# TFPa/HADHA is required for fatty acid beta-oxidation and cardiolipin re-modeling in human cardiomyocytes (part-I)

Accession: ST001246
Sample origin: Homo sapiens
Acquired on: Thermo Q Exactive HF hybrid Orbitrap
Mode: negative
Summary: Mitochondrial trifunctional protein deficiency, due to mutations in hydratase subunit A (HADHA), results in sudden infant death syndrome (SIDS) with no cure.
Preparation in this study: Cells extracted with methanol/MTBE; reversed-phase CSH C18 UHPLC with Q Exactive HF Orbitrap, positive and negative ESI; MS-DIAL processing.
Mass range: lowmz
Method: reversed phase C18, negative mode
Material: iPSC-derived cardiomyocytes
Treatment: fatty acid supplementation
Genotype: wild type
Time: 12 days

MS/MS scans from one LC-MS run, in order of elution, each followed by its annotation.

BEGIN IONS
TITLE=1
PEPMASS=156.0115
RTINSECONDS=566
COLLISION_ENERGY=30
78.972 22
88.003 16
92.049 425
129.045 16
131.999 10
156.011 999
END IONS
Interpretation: No annotation.

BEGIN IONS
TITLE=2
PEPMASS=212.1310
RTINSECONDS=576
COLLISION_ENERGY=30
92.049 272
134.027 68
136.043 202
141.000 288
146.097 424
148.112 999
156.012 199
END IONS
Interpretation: Unknown.

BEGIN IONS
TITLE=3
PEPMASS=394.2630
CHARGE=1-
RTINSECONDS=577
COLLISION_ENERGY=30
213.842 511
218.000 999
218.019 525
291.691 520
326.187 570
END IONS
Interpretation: Not annotated.

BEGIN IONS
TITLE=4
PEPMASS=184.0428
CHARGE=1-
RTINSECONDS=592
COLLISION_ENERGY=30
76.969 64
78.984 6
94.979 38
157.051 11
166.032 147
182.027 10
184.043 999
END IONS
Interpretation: No confident match or formula.

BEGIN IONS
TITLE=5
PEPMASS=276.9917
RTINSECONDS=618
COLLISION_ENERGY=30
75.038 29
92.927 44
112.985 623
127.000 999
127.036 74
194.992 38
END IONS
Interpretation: Not annotated.

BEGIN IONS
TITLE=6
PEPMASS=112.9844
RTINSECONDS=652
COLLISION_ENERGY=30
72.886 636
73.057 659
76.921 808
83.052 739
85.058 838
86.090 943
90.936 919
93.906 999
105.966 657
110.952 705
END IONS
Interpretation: Not annotated.

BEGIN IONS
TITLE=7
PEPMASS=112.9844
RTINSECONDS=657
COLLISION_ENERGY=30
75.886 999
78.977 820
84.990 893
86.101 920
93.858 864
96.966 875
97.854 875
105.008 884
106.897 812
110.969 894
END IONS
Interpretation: Not annotated.

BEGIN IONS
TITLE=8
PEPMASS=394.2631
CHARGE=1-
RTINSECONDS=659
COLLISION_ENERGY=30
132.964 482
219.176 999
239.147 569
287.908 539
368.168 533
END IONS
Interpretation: No annotation.

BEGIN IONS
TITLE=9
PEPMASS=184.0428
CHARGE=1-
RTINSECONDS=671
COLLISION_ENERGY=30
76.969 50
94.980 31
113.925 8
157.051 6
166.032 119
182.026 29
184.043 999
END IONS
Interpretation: No annotation.

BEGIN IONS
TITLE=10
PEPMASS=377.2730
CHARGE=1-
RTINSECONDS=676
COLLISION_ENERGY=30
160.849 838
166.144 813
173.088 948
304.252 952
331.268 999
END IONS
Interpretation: Unassigned.

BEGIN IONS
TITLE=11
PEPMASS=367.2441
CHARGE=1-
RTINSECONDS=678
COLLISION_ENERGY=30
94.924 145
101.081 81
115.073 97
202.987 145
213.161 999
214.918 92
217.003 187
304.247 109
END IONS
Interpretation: No confident match or formula.

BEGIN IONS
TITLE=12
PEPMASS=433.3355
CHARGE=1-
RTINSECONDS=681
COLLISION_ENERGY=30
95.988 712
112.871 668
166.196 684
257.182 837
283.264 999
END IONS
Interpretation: Unknown.

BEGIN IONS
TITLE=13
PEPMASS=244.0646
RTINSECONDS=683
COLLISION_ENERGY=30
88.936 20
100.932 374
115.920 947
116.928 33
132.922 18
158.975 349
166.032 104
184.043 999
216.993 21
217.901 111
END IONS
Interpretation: No annotation.

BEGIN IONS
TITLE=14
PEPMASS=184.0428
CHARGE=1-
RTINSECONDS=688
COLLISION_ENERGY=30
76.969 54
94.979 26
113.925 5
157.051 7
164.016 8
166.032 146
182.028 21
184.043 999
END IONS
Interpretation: No annotation.

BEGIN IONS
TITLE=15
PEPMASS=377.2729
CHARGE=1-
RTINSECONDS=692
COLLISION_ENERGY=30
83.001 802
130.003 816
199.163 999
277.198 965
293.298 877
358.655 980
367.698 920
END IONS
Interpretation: Not annotated.

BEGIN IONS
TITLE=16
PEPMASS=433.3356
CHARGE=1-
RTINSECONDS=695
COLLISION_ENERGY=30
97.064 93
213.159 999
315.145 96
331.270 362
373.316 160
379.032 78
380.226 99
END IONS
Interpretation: Unknown.

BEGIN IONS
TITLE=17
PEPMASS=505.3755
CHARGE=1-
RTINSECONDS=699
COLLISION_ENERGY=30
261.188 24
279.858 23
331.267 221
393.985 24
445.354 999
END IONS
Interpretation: The ion is C27H53O8-.

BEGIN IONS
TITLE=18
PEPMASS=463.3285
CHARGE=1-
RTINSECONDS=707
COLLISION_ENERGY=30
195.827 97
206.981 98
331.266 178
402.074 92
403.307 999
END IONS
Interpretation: The ion is C24H47O8-.
Ranked candidates for C22H44O6 [M+CH3COO]-: 2-hexadecoxy-6-(hydroxymethyl)oxane-3,4,5-triol, CCCCCCCCCCCCCCCCOC1OC(CO)C(O)C(O)C1O (22%); none of these (78%)

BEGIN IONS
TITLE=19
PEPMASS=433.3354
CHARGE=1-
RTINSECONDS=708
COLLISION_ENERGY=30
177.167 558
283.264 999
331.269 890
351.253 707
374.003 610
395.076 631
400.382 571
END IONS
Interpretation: Not annotated.

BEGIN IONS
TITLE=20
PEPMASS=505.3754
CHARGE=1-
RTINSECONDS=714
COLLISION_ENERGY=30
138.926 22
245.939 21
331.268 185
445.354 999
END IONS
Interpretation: The ion is C27H53O8-.

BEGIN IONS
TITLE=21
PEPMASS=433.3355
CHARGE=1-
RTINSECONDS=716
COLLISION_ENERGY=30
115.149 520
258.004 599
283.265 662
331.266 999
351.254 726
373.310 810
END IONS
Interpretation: No annotation.

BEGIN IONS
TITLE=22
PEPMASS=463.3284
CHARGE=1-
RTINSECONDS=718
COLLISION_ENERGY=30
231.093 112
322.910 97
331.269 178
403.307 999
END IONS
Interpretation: The ion is C24H47O8-.

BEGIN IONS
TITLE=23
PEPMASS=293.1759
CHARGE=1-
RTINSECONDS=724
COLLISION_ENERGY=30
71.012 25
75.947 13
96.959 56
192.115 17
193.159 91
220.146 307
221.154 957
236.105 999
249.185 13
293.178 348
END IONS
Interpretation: Level 4: C17H25O4-.

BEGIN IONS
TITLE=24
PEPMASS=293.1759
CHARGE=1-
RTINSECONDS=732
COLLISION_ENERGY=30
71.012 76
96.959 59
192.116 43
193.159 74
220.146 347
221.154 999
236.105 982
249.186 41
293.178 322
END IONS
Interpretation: C17H25O4-; most likely C17H26O4 as [M-H]-. No structure assigned.
Ranked candidates for C17H26O4 [M-H]-: CC(C)(C)C1=CC(O)(CCC(=O)O)C=C(C(C)(C)C)C1=O (29%); CCOC(=O)C1=CC(O)(C(C)(C)C)C(=O)C(C(C)(C)C)=C1 (4%); (3,5-ditert-butyl-4-hydroxyphenyl) 3-hydroxypropanoate, CC(C)(C)c1cc(OC(=O)CCO)cc(C(C)(C)C)c1O (4%); none of these (63%)

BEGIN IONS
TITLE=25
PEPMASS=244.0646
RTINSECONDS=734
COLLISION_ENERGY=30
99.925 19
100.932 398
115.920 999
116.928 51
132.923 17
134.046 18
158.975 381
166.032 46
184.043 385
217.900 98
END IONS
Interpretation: Unknown.

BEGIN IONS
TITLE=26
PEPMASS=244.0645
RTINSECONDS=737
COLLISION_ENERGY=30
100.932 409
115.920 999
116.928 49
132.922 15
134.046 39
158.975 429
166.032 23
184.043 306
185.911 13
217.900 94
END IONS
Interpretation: Unassigned.

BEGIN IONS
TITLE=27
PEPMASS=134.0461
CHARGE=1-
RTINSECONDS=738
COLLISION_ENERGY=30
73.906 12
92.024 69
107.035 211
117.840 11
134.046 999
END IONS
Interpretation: The ion is C4H8NO4-.

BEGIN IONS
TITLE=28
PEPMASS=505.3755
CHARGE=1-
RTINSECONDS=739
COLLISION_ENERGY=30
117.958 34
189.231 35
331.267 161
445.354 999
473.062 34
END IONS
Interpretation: The ion is C27H53O8-.

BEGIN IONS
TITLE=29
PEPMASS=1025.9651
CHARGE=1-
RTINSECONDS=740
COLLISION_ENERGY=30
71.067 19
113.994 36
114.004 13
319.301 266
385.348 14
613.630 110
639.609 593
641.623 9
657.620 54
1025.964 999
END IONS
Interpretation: Unknown.

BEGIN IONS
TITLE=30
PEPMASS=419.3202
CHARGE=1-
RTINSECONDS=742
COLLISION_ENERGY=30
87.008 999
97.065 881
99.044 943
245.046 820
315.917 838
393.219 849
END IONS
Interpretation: Unknown.
